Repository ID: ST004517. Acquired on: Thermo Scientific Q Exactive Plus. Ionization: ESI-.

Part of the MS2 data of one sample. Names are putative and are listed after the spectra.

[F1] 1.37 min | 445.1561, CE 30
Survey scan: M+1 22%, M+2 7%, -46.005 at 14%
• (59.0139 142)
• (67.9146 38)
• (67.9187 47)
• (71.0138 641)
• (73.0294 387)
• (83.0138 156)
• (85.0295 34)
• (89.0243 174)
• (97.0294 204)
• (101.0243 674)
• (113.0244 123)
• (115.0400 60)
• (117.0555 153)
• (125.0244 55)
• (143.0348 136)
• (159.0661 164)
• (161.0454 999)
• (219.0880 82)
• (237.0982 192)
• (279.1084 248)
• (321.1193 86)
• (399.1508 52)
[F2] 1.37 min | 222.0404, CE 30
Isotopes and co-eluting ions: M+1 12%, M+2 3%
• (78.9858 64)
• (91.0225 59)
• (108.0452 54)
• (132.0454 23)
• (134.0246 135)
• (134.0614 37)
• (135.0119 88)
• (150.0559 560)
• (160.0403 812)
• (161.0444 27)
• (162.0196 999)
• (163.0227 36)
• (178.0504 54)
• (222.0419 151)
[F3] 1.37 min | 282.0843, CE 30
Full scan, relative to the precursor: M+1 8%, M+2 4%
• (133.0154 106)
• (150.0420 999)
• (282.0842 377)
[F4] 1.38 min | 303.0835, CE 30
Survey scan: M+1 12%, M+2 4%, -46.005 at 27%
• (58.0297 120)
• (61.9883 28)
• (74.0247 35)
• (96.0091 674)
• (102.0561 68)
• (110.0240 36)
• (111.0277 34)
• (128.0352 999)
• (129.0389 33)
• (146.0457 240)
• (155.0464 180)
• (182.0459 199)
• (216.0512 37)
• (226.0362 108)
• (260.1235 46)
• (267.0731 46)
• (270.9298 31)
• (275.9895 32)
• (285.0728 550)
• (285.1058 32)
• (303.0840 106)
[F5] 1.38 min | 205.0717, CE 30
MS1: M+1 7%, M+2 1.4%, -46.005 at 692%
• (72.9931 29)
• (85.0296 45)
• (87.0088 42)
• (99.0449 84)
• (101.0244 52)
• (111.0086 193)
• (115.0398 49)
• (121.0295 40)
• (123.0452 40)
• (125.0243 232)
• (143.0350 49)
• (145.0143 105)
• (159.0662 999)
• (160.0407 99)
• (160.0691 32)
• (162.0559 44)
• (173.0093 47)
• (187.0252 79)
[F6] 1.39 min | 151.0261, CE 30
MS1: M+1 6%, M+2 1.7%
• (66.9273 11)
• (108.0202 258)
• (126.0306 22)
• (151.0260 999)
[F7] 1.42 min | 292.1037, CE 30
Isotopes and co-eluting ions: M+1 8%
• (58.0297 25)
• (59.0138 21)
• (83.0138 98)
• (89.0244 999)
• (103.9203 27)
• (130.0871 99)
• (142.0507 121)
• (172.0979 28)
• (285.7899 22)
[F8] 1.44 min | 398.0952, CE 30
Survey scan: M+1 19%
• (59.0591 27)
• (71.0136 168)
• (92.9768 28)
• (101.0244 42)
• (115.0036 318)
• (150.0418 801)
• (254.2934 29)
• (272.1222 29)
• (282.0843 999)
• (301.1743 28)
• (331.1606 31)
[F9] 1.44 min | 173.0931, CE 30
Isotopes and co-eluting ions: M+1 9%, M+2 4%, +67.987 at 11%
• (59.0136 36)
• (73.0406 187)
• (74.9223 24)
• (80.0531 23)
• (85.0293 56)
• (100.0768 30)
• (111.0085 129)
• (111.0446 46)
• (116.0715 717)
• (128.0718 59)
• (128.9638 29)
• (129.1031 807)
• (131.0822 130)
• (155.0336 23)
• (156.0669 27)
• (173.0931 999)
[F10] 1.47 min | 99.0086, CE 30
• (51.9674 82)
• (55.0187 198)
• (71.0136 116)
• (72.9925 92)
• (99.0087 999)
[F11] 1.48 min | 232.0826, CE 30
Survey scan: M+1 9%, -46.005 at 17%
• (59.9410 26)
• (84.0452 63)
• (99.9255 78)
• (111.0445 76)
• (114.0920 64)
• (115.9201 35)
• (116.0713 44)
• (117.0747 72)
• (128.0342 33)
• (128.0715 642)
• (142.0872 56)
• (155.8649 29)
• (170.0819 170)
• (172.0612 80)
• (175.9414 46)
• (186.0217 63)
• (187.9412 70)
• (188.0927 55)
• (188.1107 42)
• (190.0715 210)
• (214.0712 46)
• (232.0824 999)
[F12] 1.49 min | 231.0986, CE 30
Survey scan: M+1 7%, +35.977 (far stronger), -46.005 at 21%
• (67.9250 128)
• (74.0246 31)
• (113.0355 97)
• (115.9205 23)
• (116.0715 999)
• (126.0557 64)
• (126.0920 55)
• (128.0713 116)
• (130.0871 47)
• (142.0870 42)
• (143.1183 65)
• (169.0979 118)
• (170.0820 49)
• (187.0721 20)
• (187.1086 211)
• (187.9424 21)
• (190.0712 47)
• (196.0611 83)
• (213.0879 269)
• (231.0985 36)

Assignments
F1 (445.1561): Composition C16H29O14-; not identified further. Confidence 0.99.
Peak assignments: 59.0139: C2H3O2-; 71.0138: C3H3O2-; 73.0294: C3H5O2-; 83.0138: C4H3O2-; 89.0243: C3H5O3-; 97.0294: C5H5O2-; 101.0243: C4H5O3-; 113.0244: C5H5O3-; 115.0400: C5H7O3-; 117.0555: C5H9O3-; 125.0244: C6H5O3-; 143.0348: C6H7O4-; 159.0661: C7H11O4-; 161.0454: C6H9O5-; 219.0880: C9H15O6-; 237.0982: C9H17O7-; 279.1084: C11H19O8-; 321.1193: C13H21O9-; 399.1508: C15H27O12- loss of CH2O2
F2 (222.0404): Composition C10H8NO5-; not identified further. Confidence 1.00.
Peak assignments: 108.0452: C6H6NO-; 134.0246: C7H4NO2- loss of C3H4O3; 150.0559: C8H8NO2- loss of C2O3; 160.0403: C9H6NO2- loss of CH2O3; 178.0504: C9H8NO3- loss of CO2; 222.0419: precursor
F3 (282.0843): Composition C10H12N5O5-; not identified further. Confidence 1.00.
Peak assignments: 150.0420: C5H4N5O-; 282.0842: precursor
F4 (303.0835): [M-H]-, C11H16N2O8, CC(=O)NC(CC(=O)O)C(=O)NC(CCC(=O)O)C(=O)O, spaglumic acid [level 2] Regioisomers cannot be ruled out by MS2. (Organic acids and derivatives > Carboxylic acids and derivatives).
Peak assignments: 58.0297: C2H4NO-; 96.0091: C4H2NO2-; 102.0561: C4H8NO2-; 128.0352: C5H6NO3-; 146.0457: C5H8NO4-; 155.0464: C6H7N2O3-; 182.0459: C8H8NO4-; 226.0362: C9H8NO6- loss of C2H7NO2; 285.0728: C11H13N2O7- loss of H2O; 303.0840: precursor
F5 (205.0717): Composition C8H13O6-; not identified further.
Peak assignments: 85.0296: C4H5O2-; 87.0088: C3H3O3-; 99.0449: C5H7O2-; 101.0244: C4H5O3-; 111.0086: C5H3O3- loss of C3H10O3; 115.0398: C5H7O3- loss of C3H6O3; 123.0452: C7H7O2- loss of CH6O4; 125.0243: C6H5O3- loss of C2H8O3; 143.0350: C6H7O4- loss of C2H6O2; 145.0143: C5H5O5- loss of C3H8O; 159.0662: C7H11O4- loss of CH2O2
F6 (151.0261): Likely formula C5H4N4O2 ([M-H]-, ion C5H3N4O2-). Confidence 0.98.
Peak assignments: 108.0202: C4H2N3O- loss of HNCO; 151.0260: precursor
Structure candidates for C5H4N4O2 [M-H]-, most likely first: Oxypurinol, O=c1nc2[nH][nH]cc-2c(=O)[nH]1 (41%); something else (59%)
F7 (292.1037): Likely formula C11H19NO8 ([M-H]-, ion C11H18NO8-). Class: Organooxygen compounds. Confidence 0.99.
Peak assignments: 83.0138: C4H3O2-; 89.0244: C3H5O3-; 130.0871: C6H12NO2-; 142.0507: C6H8NO3-
Structure candidates for C11H19NO8 [M-H]-, most likely first: N-Acetylmuramic acid, CC(=O)NC(C=O)C(OC(C)C(=O)O)C(O)C(O)CO (75%); CC(=O)OC1OC(CO)C(O)C(OC(C)C(=O)O)C1N (3%); something else (22%)
F8 (398.0952): Ion C14H16N5O9-; neutral C14H17N5O9, RDBE 9; structure open.
Peak assignments: 71.0136: C3H3O2-; 101.0244: C4H5O3-; 115.0036: C4H3O4-; 150.0418: C5H4N5O-; 282.0843: C10H12N5O5-
F9 (173.0931): Composition C7H13N2O3-; not identified further. Class: Carboxylic acids and derivatives.
Peak assignments: 59.0136: C2H3O2-; 73.0406: C2H5N2O-; 85.0293: C4H5O2- loss of C3H8N2O; 111.0446: C6H7O2- loss of CH6N2O; 116.0715: C5H10NO2- loss of C2H3NO; 128.0718: C6H10NO2- loss of CH3NO; 129.1031: C6H13N2O- loss of CO2; 131.0822: C5H11N2O2- loss of C2H2O; 173.0931: precursor
F10 (99.0086): Likely formula C4H4O3 ([M-H]-, ion C4H3O3-). Confidence 0.92.
Peak assignments: 55.0187: C3H3O- loss of CO2; 71.0136: C3H3O2- loss of CO; 72.9925: C2HO3- loss of C2H2; 99.0087: precursor
Structure candidates for C4H4O3 [M-H]-, most likely first: Succinic anhydride, O=C1CCC(=O)O1 (24%); 4,4-dihydroxycyclobut-2-en-1-one, O=C1C=CC1(O)O (5%); 5-Hydroxy-2(5H)-furanone, O=C1C=CC(O)O1 (4%); something else (67%)
F11 (232.0826): Composition C9H14NO6-; not identified further. Class: Carboxylic acids and derivatives.
Peak assignments: 84.0452: C4H6NO-; 111.0445: C6H7O2-; 114.0920: C6H12NO-; 116.0713: C5H10NO2-; 128.0342: C5H6NO3-; 128.0715: C6H10NO2-; 142.0872: C7H12NO2- loss of C2H2O4; 170.0819: C8H12NO3- loss of CH2O3; 172.0612: C7H10NO4- loss of C2H4O2; 188.0927: C8H14NO4- loss of CO2; 190.0715: C7H12NO5- loss of C2H2O; 214.0712: C9H12NO5- loss of H2O; 232.0824: precursor
F12 (231.0986): Composition C9H15N2O5-; not identified further. Class: Carboxylic acids and derivatives. Confidence 1.00.
Peak assignments: 113.0355: C4H5N2O2-; 116.0715: C5H10NO2-; 126.0557: C6H8NO2-; 126.0920: C7H12NO-; 128.0713: C6H10NO2-; 130.0871: C6H12NO2-; 142.0870: C7H12NO2- loss of C2H3NO3; 143.1183: C7H15N2O- loss of C2O4; 169.0979: C8H13N2O2- loss of CH2O3; 170.0820: C8H12NO3- loss of CH3NO2; 187.1086: C8H15N2O3- loss of CO2; 190.0712: C7H12NO5- loss of C2H3N; 196.0611: C9H10NO4- loss of H2O + NH3; 213.0879: C9H13N2O4- loss of H2O; 231.0985: precursor
